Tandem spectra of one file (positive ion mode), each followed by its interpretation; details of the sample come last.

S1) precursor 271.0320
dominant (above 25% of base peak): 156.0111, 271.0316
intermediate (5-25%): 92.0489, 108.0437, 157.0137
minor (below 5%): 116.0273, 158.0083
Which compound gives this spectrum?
[M+H]+ of sulfamethizole (C9H10N4O2S2); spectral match. Cc1nnc(NS(=O)(=O)c2ccc(N)cc2)s1. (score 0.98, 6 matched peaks). Observed at 2.7 min.
Peaks: 92.0489 C6H6N+ (*c1ccc(N)cc1); 108.0437 C6H6NO+; 116.0273 C3H6N3S+; 156.0111 C6H6NO2S+ (*S(=O)(=O)c1ccc(N)cc1); 158.0083 C6H8NS2+; 271.0316 C9H11N4O2S2+ precursor

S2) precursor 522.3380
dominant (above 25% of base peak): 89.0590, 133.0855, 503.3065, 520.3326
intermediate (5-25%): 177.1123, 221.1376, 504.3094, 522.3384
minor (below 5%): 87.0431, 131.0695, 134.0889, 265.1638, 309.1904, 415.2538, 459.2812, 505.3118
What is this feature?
No confident match or formula. Observed at 2.9 min.

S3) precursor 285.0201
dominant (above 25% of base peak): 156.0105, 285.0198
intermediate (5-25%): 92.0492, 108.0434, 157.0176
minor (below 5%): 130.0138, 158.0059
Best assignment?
[M+H]+ of C10H9ClN4O2S: Sulfachloropyridazine, Nc1ccc(S(=O)(=O)Nc2ccc(Cl)nn2)cc1. Class: Benzene and substituted derivatives. (p = 0.91). Observed at 2.9 min.
Chance of each structure for C10H9ClN4O2S [M+H]+: Sulfachloropyridazine, Nc1ccc(S(=O)(=O)Nc2ccc(Cl)nn2)cc1 91%; Sulfaclozine, Nc1ccc(S(=O)(=O)Nc2cncc(Cl)n2)cc1 4%; other 5%
Peaks: 92.0492 C6H6N+ (*c1ccc(N)cc1); 108.0434 C6H6NO+; 156.0105 C6H6NO2S+ (*S(=O)(=O)c1ccc(N)cc1); 157.0176 C4H5N4OS+; 285.0198 C10H10ClN4O2S+ precursor

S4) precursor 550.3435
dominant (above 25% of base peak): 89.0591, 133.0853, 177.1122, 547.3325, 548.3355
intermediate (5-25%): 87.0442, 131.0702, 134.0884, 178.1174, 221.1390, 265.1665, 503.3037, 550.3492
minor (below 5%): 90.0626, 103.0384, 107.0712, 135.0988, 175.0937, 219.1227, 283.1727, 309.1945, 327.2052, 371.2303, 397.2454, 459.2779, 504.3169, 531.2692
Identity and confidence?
Ion C23H52NO13+, likely [M+NH4]+ of C23H48O13; structure open. (p = 0.99). Observed at 3.0 min.
Chance of each structure for C23H48O13 [M+NH4]+: OCCOCCOCCOCCOCCOCCOCCOCCOCCOCCOCCOCO (in silico) 6%; OCCOCCOCCOCCOCCOCCOCCOCCOCCOCCOCC(O)CO (in silico) 5%; other 89%
Peaks: 87.0442 C4H7O2+; 89.0591 C4H9O2+; 131.0702 C6H11O3+; 219.1227 C10H19O5+; 221.1390 C10H21O5+; 283.1727 C12H27O7+; 503.3037 C22H47O12+

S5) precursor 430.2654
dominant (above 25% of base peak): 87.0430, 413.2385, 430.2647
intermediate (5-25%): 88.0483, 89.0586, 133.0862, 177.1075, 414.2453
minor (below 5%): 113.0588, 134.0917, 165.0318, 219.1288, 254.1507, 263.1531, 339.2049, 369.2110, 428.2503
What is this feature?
Ion C18H40NO10+, likely [M+NH4]+ of C18H36O10; structure open. (p = 0.97). Observed at 3.0 min.
Chance of each structure for C18H36O10 [M+NH4]+: CC(=O)OCCOCCOCCOCCOCCOCCOCCOCCO (in silico) 20%; other 80%
Peaks: 87.0430 C4H7O2+; 89.0586 C4H9O2+; 413.2385 C18H37O10+; 430.2647 C18H40NO10+ precursor

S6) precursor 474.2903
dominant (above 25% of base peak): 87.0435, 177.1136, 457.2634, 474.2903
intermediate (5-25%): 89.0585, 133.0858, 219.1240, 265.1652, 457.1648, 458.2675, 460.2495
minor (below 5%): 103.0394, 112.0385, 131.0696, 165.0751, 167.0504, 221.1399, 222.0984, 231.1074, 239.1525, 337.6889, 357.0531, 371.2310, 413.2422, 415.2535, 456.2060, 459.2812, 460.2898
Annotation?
The ion is C20H44NO11+. (p = 0.99). Observed at 3.1 min.
Peaks: 87.0435 C4H7O2+; 89.0585 C4H9O2+; 131.0696 C6H11O3+; 219.1240 C13H17NO2+•; 265.1652 C12H25O6+; 457.2634 C20H41O11+; 474.2903 C20H44NO11+ precursor

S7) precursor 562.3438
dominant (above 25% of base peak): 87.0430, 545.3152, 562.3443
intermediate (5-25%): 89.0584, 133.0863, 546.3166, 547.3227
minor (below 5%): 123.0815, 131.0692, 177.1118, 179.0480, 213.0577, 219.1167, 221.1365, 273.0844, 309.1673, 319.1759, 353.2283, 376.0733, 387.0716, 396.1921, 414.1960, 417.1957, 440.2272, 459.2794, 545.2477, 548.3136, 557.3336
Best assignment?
Ion C24H52NO13+, likely [M+NH4]+ of C24H48O13; structure open. (p = 0.94). Observed at 3.3 min.
Chance of each structure for C24H48O13 [M+NH4]+: CC(=O)OCCOCCOCCOCCOCCOCCOCCOCCOCCOCCOCCO (in silico) 21%; other 79%
Peaks: 87.0430 C4H7O2+; 131.0692 C6H11O3+; 179.0480 C13H7O+; 219.1167 C17H15+; 221.1365 C10H21O5+; 309.1673 C17H25O5+; 417.1957 C16H33O12+; 459.2794 C20H43O11+; 545.3152 C24H49O13+; 562.3443 C24H52NO13+ precursor

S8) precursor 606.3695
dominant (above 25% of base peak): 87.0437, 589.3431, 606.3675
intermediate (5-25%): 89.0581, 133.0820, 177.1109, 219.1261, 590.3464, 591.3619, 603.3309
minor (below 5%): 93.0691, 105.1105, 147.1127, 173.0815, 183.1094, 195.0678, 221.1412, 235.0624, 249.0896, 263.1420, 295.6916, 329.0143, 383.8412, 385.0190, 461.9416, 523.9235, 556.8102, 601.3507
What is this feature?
Ion C26H56NO14+, likely [M+NH4]+ of C26H52O14; structure open. (p = 0.94). Observed at 3.4 min.
Chance of each structure for C26H52O14 [M+NH4]+: CC(=O)OCCOCCOCCOCCOCCOCCOCCOCCOCCOCCOCCOCCO (in silico) 18%; COC(=O)CCOCCOCCOCCOCCOCCOCCOCCOCCOCCOCCOCCO 4%; other 78%
Peaks: 87.0437 C4H7O2+; 93.0691 C7H9+; 173.0815 C8H13O4+; 219.1261 C13H17NO2+•; 249.0896 C17H13O2+; 263.1420 C19H19O+; 589.3431 C26H53O14+; 606.3675 C26H56NO14+ precursor

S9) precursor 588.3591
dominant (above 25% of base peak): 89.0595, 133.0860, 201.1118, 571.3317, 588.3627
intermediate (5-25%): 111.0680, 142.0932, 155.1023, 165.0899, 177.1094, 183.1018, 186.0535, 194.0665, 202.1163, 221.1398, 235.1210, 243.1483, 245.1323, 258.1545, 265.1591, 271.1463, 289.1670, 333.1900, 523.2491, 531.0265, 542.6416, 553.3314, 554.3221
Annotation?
Best formula C30H51N3O7 as [M+Na]+; not identified further. Observed at 3.7 min.
Peaks: 165.0899 C10H13O2+; 183.1018 C10H15O3+; 186.0535 C11H8NO2+; 194.0665 C6H12NO6+; 201.1118 C10H17O4+; 243.1483 C15H19N2O+; 245.1323 C19H17+; 265.1591 C19H21O+; 333.1900 C16H29O7+; 571.3317 C30H48N2NaO7+; 588.3627 C30H51N3NaO7+ precursor

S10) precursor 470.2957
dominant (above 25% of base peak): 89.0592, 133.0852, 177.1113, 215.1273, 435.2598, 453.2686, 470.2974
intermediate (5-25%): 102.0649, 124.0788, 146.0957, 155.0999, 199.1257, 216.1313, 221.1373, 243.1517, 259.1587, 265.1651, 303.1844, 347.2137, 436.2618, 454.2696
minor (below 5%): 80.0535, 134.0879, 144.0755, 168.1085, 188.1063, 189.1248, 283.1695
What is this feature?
Ion C21H44NO10+, likely [M+NH4]+ of C21H40O10; structure open. (p = 0.91). Observed at 3.8 min.
Chance of each structure for C21H40O10 [M+NH4]+: O=C(O)CCCCCCCC(=O)OCCOCCOCCOCCOCCOCCO (in silico) 17%; other 83%
Peaks: 89.0592 C4H9O2+; 188.1063 C12H14NO+; 215.1273 C11H19O4+; 221.1373 C10H21O5+; 265.1651 C12H25O6+; 435.2598 C21H39O9+; 453.2686 C21H41O10+; 470.2974 C21H44NO10+ precursor

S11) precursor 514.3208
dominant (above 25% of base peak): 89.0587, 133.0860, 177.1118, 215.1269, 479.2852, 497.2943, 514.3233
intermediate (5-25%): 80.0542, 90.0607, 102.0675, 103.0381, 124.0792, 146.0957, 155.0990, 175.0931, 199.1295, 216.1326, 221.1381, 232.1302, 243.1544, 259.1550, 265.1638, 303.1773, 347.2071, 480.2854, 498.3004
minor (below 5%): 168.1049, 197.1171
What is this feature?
Ion C23H48NO11+, likely [M+NH4]+ of C23H44O11; structure open. (p = 0.90). Observed at 3.9 min.
Chance of each structure for C23H44O11 [M+NH4]+: O=C(O)CCCCCCCC(=O)OCCOCCOCCOCCOCCOCCOCCO (in silico) 18%; other 82%
Peaks: 89.0587 C4H9O2+; 103.0381 C4H7O3+; 197.1171 C11H17O3+; 215.1269 C11H19O4+; 221.1381 C10H21O5+; 259.1550 C13H23O5+; 265.1638 C12H25O6+; 479.2852 C23H43O10+; 497.2943 C23H45O11+; 514.3233 C23H48NO11+ precursor

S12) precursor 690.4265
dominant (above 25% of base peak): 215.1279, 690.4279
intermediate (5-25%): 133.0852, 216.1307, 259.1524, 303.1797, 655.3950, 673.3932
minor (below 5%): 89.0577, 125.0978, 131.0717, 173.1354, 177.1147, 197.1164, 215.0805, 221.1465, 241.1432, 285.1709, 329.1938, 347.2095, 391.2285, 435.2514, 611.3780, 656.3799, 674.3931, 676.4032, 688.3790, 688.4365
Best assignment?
Ion C31H64NO15+, likely [M+NH4]+ of C31H60O15; structure open. (p = 0.91). Observed at 4.0 min.
Chance of each structure for C31H60O15 [M+NH4]+: O=C(O)CCCCCCCC(=O)OCCOCCOCCOCCOCCOCCOCCOCCOCCOCCOCCO (in silico) 19%; other 81%
Peaks: 197.1164 C11H17O3+; 215.1279 C11H19O4+; 259.1524 C13H23O5+; 303.1797 C15H27O6+; 674.3931 C30H60NO15+; 690.4279 C31H64NO15+ precursor

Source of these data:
Source: Homo sapiens
MS platform: maXis
Study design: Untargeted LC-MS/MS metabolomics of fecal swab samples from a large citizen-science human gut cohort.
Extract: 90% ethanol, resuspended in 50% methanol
Material: feces
Study: AmericanGut3K dataset
